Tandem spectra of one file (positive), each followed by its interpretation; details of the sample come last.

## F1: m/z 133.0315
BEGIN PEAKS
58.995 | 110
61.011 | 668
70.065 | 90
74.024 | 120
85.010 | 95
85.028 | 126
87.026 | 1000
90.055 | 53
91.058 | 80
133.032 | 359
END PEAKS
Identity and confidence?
C5H9O2S+; most likely C5H8O2S as [M+H]+. No structure assigned. Observed at 0.3 min.
Peak assignments: 58.995 C2H3S+; 61.011 C2H5S+; 85.010 C4H5S+; 85.028 C4H5O2+; 87.026 C4H7S+; 133.032 C5H9O2S+ precursor
Chance of each structure for C5H8O2S [M+H]+: 3-methylsulfanyloxolan-2-one, CSC1CCOC1=O 42%; something else 58%

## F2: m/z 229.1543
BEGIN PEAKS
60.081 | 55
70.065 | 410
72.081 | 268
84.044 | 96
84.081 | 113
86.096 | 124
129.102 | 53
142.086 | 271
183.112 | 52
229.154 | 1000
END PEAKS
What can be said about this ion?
Ion formula C11H21N2O3+; adduct and structure open. Likely class: Carboxylic acids and derivatives. Observed at 0.5 min.
Peak assignments: 60.081 C3H10N+; 70.065 C4H8N+; 72.081 C4H10N+; 84.044 C4H6NO+; 84.081 C5H10N+; 86.096 C5H12N+; 129.102 C6H13N2O+; 142.086 C7H12NO2+; 183.112 C9H15N2O2+; 229.154 C11H21N2O3+ precursor

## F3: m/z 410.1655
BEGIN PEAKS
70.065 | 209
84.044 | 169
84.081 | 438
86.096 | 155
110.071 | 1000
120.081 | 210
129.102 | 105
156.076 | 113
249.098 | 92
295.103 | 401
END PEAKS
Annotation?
C17H24N5O7+; most likely C17H23N5O7 as [M+H]+. No structure assigned. Likely class: Polypeptides. Observed at 0.5 min.
Peak assignments: 70.065 C4H8N+; 84.044 C4H6NO+; 84.081 C5H10N+; 86.096 C5H12N+; 110.071 C5H8N3+; 120.081 C8H10N+; 129.102 C6H13N2O+; 156.076 C6H10N3O2+; 249.098 C11H13N4O3+; 295.103 C12H15N4O5+
Chance of each structure for C17H23N5O7 [M+H]+: CC(=O)NC(CC(=O)O)C(=O)NC(Cc1cnc[nH]1)C(=O)N1CCCC1C(=O)O (in silico) 20%; something else 80%

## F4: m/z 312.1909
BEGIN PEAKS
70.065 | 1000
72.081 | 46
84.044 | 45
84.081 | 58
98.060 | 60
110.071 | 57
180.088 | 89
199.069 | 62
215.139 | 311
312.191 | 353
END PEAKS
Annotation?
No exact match. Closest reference: prolylprolyllysine, NCCCCC(NC(=O)C1CCCN1C(=O)C1CCCN1)C(=O)O ([M+H]+ 341.2183), shifted by -29.0265 (-CH3N). Ion C15H26N3O4+, neutral C15H25N3O4. Treat the relationship as a lead only. Observed at 1.3 min.
Peak assignments: 70.065 C4H8N+; 72.081 C4H10N+; 84.044 C4H6NO+; 84.081 C5H10N+; 98.060 C5H8NO+; 110.071 C5H8N3+; 215.139 C10H19N2O3+; 312.191 C15H26N3O4+ precursor

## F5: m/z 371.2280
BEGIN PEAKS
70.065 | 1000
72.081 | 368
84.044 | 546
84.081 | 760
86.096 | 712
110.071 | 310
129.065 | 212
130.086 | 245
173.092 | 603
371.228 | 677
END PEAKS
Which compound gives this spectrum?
C17H31N4O5+; most likely C17H30N4O5 as [M+H]+. No structure assigned. Observed at 1.4 min.
Peak assignments: 70.065 C4H8N+; 72.081 C4H10N+; 84.044 C4H6NO+; 84.081 C5H10N+; 86.096 C5H12N+; 110.071 C5H8N3+; 129.065 C5H9N2O2+; 130.086 C6H12NO2+; 173.092 C7H13N2O3+; 371.228 C17H31N4O5+ precursor
Chance of each structure for C17H30N4O5 [M+H]+: CC(C)C(N)C(=O)NC(C(=O)N1CCCC1C(=O)NCC(=O)O)C(C)C (in silico) 17%; something else 83%

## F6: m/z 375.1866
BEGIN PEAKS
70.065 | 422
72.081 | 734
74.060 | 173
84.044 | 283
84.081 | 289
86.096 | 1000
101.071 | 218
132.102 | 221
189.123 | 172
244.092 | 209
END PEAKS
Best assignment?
C15H27N4O7+; most likely C15H26N4O7 as [M+H]+. No structure assigned. Observed at 2.0 min.
Peak assignments: 70.065 C4H8N+; 72.081 C4H10N+; 74.060 C3H8NO+; 84.044 C4H6NO+; 84.081 C5H10N+; 86.096 C5H12N+; 101.071 C4H9N2O+; 132.102 C6H14NO2+; 189.123 C8H17N2O3+; 244.092 C9H14N3O5+

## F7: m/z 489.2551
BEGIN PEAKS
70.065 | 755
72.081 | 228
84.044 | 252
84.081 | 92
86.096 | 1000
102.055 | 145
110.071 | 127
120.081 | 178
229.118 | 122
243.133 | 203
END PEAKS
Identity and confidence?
C21H37N4O9+; most likely C21H36N4O9 as [M+H]+. No structure assigned. Likely class: Polypeptides. Observed at 2.3 min.
Peak assignments: 70.065 C4H8N+; 72.081 C4H10N+; 84.044 C4H6NO+; 84.081 C5H10N+; 86.096 C5H12N+; 102.055 C4H8NO2+; 110.071 C5H8N3+; 120.081 C8H10N+; 229.118 C10H17N2O4+; 243.133 C11H19N2O4+

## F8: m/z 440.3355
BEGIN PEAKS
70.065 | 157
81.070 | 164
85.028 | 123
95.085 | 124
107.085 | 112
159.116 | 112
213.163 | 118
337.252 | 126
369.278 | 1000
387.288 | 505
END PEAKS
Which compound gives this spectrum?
Ion formula C25H46NO5+; adduct and structure open. Likely class: Steroids and steroid derivatives. Observed at 2.9 min.
Peak assignments: 81.070 C6H9+; 85.028 C4H5O2+; 95.085 C7H11+; 107.085 C8H11+; 159.116 C12H15+; 213.163 C16H21+; 337.252 C24H33O+; 369.278 C25H37O2+; 387.288 C25H39O3+

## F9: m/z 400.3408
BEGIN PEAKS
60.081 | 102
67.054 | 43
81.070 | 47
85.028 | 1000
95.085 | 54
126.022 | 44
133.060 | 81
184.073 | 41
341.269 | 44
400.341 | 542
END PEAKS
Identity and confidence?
Lipid: CAR 16:0 (C23H45NO4, [M+H]+). Observed at 3.1 min.
Peak assignments: 60.081 C3H10N+; 67.054 C5H7+; 81.070 C6H9+; 85.028 C4H5O2+; 95.085 C7H11+; 341.269 C20H37O4+; 400.341 C23H46NO4+ precursor

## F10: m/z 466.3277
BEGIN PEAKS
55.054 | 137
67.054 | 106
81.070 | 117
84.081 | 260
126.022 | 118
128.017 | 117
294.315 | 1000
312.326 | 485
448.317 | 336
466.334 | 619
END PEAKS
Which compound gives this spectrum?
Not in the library, but it fragments like LPE O-18:2 offset by +2.0157 = +H2. Ion C23H49NO6P+, neutral C23H48NO6P. The scaffold is a hypothesis. Observed at 3.3 min.
Peak assignments: 81.070 C6H9+; 84.081 C5H10N+; 294.315 C20H40N+; 312.326 C20H42NO+; 448.317 C23H47NO5P+; 466.334 C23H49NO6P+ precursor

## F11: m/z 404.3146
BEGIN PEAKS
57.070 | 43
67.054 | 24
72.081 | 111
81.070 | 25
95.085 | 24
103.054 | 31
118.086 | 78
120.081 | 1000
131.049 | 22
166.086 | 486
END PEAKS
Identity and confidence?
Phe-C16:0, C25H41NO3, [M+H]+, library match (level 2). SMILES CCCCCCCCCCCCCCCC(=O)NC(Cc1ccccc1)C(=O)O Could also be FA 16:0 amide of phenylalanine. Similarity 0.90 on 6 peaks. Observed at 3.3 min.
Peak assignments: 57.070 C4H9+; 81.070 C6H9+; 95.085 C7H11+; 103.054 C8H7+; 120.081 C8H10N+; 131.049 C9H7O+; 166.086 C9H12NO2+

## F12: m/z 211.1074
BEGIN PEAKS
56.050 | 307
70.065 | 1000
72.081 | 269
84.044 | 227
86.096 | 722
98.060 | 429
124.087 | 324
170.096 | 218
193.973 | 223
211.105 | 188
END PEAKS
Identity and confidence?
Ion formula C10H15N2O3+; adduct and structure open. Observed at 3.8 min.
Peak assignments: 56.050 C3H6N+; 70.065 C4H8N+; 72.081 C4H10N+; 84.044 C4H6NO+; 86.096 C5H12N+; 98.060 C5H8NO+; 211.105 C10H15N2O3+ precursor
Chance of each structure for C10H14N2O3 [M+H]+: Cyclic-Pro-hyp, O=C1C2CC(O)CN2C(=O)C2CCCN12 15%; Pelopurin A, O=C1C2CCCN2C(=O)C2(O)CCCN12 6%; something else 79%

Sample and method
MS platform: Q Exactive
Study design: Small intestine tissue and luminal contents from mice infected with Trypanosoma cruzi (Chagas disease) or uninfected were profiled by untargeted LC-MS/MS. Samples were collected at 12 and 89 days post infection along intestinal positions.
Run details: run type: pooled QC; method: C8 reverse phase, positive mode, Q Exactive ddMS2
Data set: Mice GIMap Small-Intestine Positive
Repository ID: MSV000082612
